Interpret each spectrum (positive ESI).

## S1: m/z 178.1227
58.0656 <192> C3H8N+ loss of C8H8O
71.0121 <43>
91.0542 <57> C7H7+ loss of C4H9NO
119.0491 <499> C8H7O+ loss of C3H9N
134.0966 <391> C9H12N+ loss of C2H4O
135.1005 <65>
145.9398 <50>
147.0886 <70>
155.9753 <237>
178.1225 <999> C11H16NO+ (precursor)
What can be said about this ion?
Ion C11H16NO+, likely [M+H]+ of C11H15NO; structure open. (p = 0.91). Retention 3.5 min.

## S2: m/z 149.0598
93.0699 <37>
121.0284 <999> C7H5O2+ loss of C2H4
121.0653 <50> C8H9O+ loss of CO
149.0598 <179> C9H9O2+ (precursor)
Best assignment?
Composition C9H9O2+; not identified further. (p = 1.00). Retention 5.5 min.

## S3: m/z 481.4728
113.9695 <52>
123.9584 <49>
225.2327 <272> C14H29N2+
226.2165 <949> C14H28NO+
227.2199 <79>
243.2435 <67> C14H31N2O+
254.2485 <119> C16H32NO+
273.8556 <58>
281.2953 <299> C18H37N2+
282.2784 <999> C18H36NO+ loss of C12H25NO
299.3044 <120> C18H39N2O+ loss of C12H22O
363.1806 <62>
What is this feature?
Ion C30H61N2O2+, likely [M+H]+ of C30H60N2O2; structure open. (p = 0.96). Retention 9.7 min.
Possible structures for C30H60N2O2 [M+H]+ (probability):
  CCCCCCCCCCCCCCCC(=O)NCCNC(=O)CCCCCCCCCCC (in silico) (0.18)
  not listed (0.82)

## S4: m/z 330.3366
70.0651 <30> C4H8N+
88.0758 <38> C4H10NO+
100.0567 <22>
106.0861 <102> C4H12NO2+
215.1663 <23>
251.9980 <23>
312.3262 <25> C20H42NO+ loss of H2O
324.0272 <24>
330.3363 <999> C20H44NO2+ (precursor)
Which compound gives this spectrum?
Composition C20H44NO2+; not identified further. (p = 0.98). Retention 6.5 min.
Possible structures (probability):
  2-[hexadecyl(2-hydroxyethyl)amino]ethanol, CCCCCCCCCCCCCCCCN(CCO)CCO as [M+H]+ (0.16)
  eicosanoate, CCCCCCCCCCCCCCCCCCCC(=O)O as [M+NH4]+ (0.08)
  not listed (0.76)

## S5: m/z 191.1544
58.0292 <41>
105.9638 <53>
133.0641 <65>
148.1122 <999> C10H14N+ loss of C2H5N
149.1155 <65>
167.9770 <58>
174.1272 <82> C12H16N+ loss of NH3
191.1543 <929> C12H19N2+ (precursor)
What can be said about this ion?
Ion C12H19N2+, likely [M+H]+ of C12H18N2; structure open. (p = 0.95). Retention 4.9 min.

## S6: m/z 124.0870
64.9277 <14>
81.0145 <6>
83.0605 <59> C4H7N2+ loss of C2H3N
84.0444 <11>
84.0556 <12> C3H6N3+ loss of C3H4
106.0651 <12>
107.0604 <31> C6H7N2+ loss of NH3
124.0870 <999> C6H10N3+ (precursor)
Annotation?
Composition C6H10N3+; not identified further. Likely class: Diazines. (p = 1.00). Retention 5.9 min.

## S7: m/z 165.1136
59.0611 <46> C2H7N2+ loss of C6H6N2
66.0345 <34>
82.0652 <44> C5H8N+ loss of C3H5N3
83.0605 <705> C4H7N2+ loss of C4H6N2
83.9299 <38>
107.0605 <101> C6H7N2+ loss of C2H6N2
113.9639 <39>
115.9640 <145>
116.9719 <29>
123.0922 <117> C7H11N2+ loss of CH2N2
124.0870 <919> C6H10N3+ loss of C2H3N
125.0717 <103>
125.0825 <159> C5H9N4+ loss of C3H4
133.9745 <34>
142.9668 <700>
147.0918 <50>
148.0869 <661> C8H10N3+ loss of NH3
149.0717 <68>
149.0822 <41> C7H9N4+ loss of CH4
165.1142 <999> C8H13N4+ (precursor)
Annotation?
Composition C8H13N4+; not identified further. (p = 1.00). Retention 8.9 min.

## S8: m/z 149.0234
56.9464 <10>
64.9275 <51>
65.0389 <46> C5H5+ loss of C3O3
81.0699 <13>
93.0337 <13> C6H5O+ loss of C2O2
93.0700 <48>
105.9548 <11>
107.0727 <12>
107.9595 <19>
108.0809 <11>
110.0837 <19>
121.0283 <259> C7H5O2+ loss of CO
123.9642 <69>
124.0764 <13>
124.9679 <51>
149.0234 <999> C8H5O3+ (precursor)
Annotation?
Composition C8H5O3+; not identified further. (p = 0.94). Retention 6.7 min.

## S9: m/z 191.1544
79.0389 <45>
105.9627 <66>
112.0816 <50>
133.0646 <58>
148.1120 <792> C10H14N+ loss of C2H5N
174.1280 <75> C12H16N+ loss of NH3
191.1537 <999> C12H19N2+ (precursor)
What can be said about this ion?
Ion C12H19N2+, likely [M+H]+ of C12H18N2; structure open. (p = 0.92). Retention 5.4 min.

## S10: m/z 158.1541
57.0704 <117> C4H9+ loss of C5H11NO
102.0914 <435> C5H12NO+ loss of C4H8
117.9596 <86>
158.1541 <999> C9H20NO+ (precursor)
Best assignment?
Ion C9H20NO+, likely [M+H]+ of C9H19NO; structure open. (p = 0.97). Retention 4.6 min.

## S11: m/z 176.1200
83.0321 <37>
134.0717 <81> C7H8N3+ loss of C3H6
134.0969 <263> C9H12N+ loss of CH2N2
135.0664 <63>
135.0923 <89> C8H11N2+ loss of C2H3N
135.9271 <74>
136.0220 <53>
136.0998 <47> C8H12N2+•
148.0876 <75> C8H10N3+ loss of C2H4
153.9376 <165>
176.1182 <999> C10H14N3+ (precursor)
Best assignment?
Composition C10H14N3+; not identified further. (p = 0.92). Retention 9.0 min.

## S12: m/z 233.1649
60.9556 <46>
100.9885 <54>
148.1119 <120> C10H14N+ loss of C4H7NO
168.9463 <69>
174.1277 <260> C12H16N+ loss of C2H5NO
179.7889 <61>
233.1646 <999> C14H21N2O+ (precursor)
Best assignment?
Composition C14H21N2O+; not identified further. (p = 0.99). Retention 5.9 min.

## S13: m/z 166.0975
82.0290 <14>
82.0653 <140> C5H8N+ loss of C3H4N2O
83.0604 <64> C4H7N2+ loss of C4H5NO
84.0445 <128> C4H6NO+ loss of C4H6N2
84.9458 <51>
97.0759 <19>
100.0504 <17>
102.9559 <44>
108.0442 <41> C6H6NO+ loss of C2H6N2
115.9641 <99>
116.9718 <68>
123.0552 <17>
123.0917 <51> C7H11N2+ loss of HNCO
124.0506 <77> C5H6N3O+ loss of C3H6
124.0869 <449> C6H10N3+ loss of C2H2O
125.0709 <189> C6H9N2O+ loss of C2H3N
125.0821 <125>
125.9640 <17>
125.9721 <39>
126.0660 <310> C5H8N3O+ loss of C3H4
142.9666 <146>
148.0868 <48> C8H10N3+ loss of H2O
149.0709 <472> C8H9N2O+ loss of NH3
150.0652 <22> C7H8N3O+ loss of CH4
166.0974 <999> C8H12N3O+ (precursor)
What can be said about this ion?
Composition C8H12N3O+; not identified further. (p = 1.00). Retention 11.7 min.

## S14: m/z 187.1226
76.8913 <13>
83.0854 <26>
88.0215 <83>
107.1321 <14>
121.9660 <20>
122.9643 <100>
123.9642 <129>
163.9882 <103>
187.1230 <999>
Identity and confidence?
No annotation. Retention 8.0 min.

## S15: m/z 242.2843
57.0704 <212> C4H9+ loss of C12H27N
71.0858 <212> C5H11+ loss of C11H25N
86.9605 <45>
107.9223 <53>
130.1587 <57> C8H20N+ loss of C8H16
149.0628 <51>
242.2843 <999> C16H36N+ (precursor)
What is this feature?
Composition C16H36N+; not identified further. Likely class: Organonitrogen compounds. (p = 1.00). Retention 5.5 min.

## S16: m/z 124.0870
64.9275 <12>
79.0544 <5>
83.0606 <66> C4H7N2+ loss of C2H3N
84.0444 <25>
84.0557 <16> C3H6N3+ loss of C3H4
106.0651 <9>
107.0604 <34> C6H7N2+ loss of NH3
124.0870 <999> C6H10N3+ (precursor)
Annotation?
Composition C6H10N3+; not identified further. Likely class: Diazines. (p = 1.00). Retention 6.4 min.

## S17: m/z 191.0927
84.0445 <11> C4H6NO+ loss of C5H5N3
107.0603 <51> C6H7N2+ loss of C3H4N2O
108.0555 <99> C5H6N3+ loss of C4H5NO
109.0395 <50> C5H5N2O+ loss of C4H6N2
110.0599 <28>
121.0757 <17> C7H9N2+ loss of C2H2N2O
125.0712 <29> C6H9N2O+ loss of C3H2N2
126.0661 <10> C5H8N3O+ loss of C4H3N
147.0914 <11>
148.0870 <51> C8H10N3+ loss of HNCO
149.0233 <13>
149.0709 <57> C8H9N2O+ loss of CH2N2
149.0822 <92> C7H9N4+ loss of C2H2O
149.1074 <12>
150.0552 <12>
150.0661 <91> C7H8N3O+ loss of C2H3N
150.0775 <58>
150.1023 <12>
151.0607 <12> C6H7N4O+ loss of C3H4
163.0859 <9>
163.0981 <32> C8H11N4+ loss of CO
164.0819 <11> C8H10N3O+ loss of HCN
172.0873 <9>
173.0825 <96> C9H9N4+ loss of H2O
173.1072 <8>
174.0661 <37> C9H8N3O+ loss of NH3
174.1031 <15>
191.0927 <999> C9H11N4O+ (precursor)
Best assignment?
Composition C9H11N4O+; not identified further. (p = 1.00). Retention 11.7 min.

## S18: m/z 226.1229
90.9763 <35>
90.9848 <31>
91.0542 <999> C7H7+ loss of C8H9NO
108.0257 <31>
140.9974 <41>
148.0759 <47> C9H10NO+ loss of C6H6
181.1000 <58>
185.1129 <35>
226.1227 <144> C15H16NO+ (precursor)
Annotation?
Composition C15H16NO+; not identified further. (p = 1.00). Retention 5.0 min.

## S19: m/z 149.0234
65.0390 <54> C5H5+ loss of C3O3
89.9398 <14>
107.9598 <21>
121.0285 <307> C7H5O2+ loss of CO
121.1009 <15>
123.9645 <45>
124.9678 <62>
145.1199 <12>
149.0234 <999> C8H5O3+ (precursor)
Identity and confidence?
Composition C8H5O3+; not identified further. (p = 0.94). Retention 5.0 min.

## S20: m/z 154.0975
70.0653 <36>
112.0506 <47> C4H6N3O+ loss of C3H6
113.0707 <31>
113.9636 <43>
114.0913 <115> C6H12NO+ loss of CN2
126.0662 <999> C5H8N3O+ loss of C2H4
154.0974 <636> C7H12N3O+ (precursor)
Annotation?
Composition C7H12N3O+; not identified further. (p = 1.00). Retention 11.7 min.

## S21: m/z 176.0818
117.9864 <69>
134.0712 <329> C7H8N3+ loss of C2H2O
134.0963 <116>
136.0861 <126>
176.0807 <999> C9H10N3O+ (precursor)
What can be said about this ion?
Ion C9H10N3O+, likely [M+H]+ of C9H9N3O; structure open. (p = 0.91). Retention 9.3 min.

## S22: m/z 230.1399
66.0346 <9>
107.0607 <16> C6H7N2+ loss of C6H9N3
146.0712 <16> C8H8N3+ loss of C4H8N2
147.0918 <16> C9H11N2+ loss of C3H5N3
148.0868 <258> C8H10N3+ loss of C4H6N2
149.0713 <17>
149.0819 <11> C7H9N4+ loss of C5H7N
149.8702 <8>
151.9578 <8>
172.0886 <12>
188.0806 <17>
188.0949 <16>
188.1188 <23> C11H14N3+ loss of CH2N2
189.1142 <57> C10H13N4+ loss of C2H3N
192.9767 <12>
214.0988 <13>
219.9842 <10>
230.1410 <999> C12H16N5+ (precursor)
Which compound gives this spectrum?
Ion C12H16N5+, likely [M+H]+ of C12H15N5; structure open. (p = 0.92). Retention 11.7 min.
Possible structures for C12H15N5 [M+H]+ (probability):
  Cc1cc(Nc2cc(C)nc(C)n2)nc(C)n1 (0.32)
  not listed (0.68)

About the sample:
Instrument: Q Exactive
Study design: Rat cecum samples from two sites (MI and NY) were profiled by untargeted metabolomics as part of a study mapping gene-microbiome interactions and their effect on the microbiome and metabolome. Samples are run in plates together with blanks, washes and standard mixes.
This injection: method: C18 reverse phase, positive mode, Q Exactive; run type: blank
Study: CMI - SEED - Cecum Metabolomics
Keywords: rat, cecum, SEED, CMI
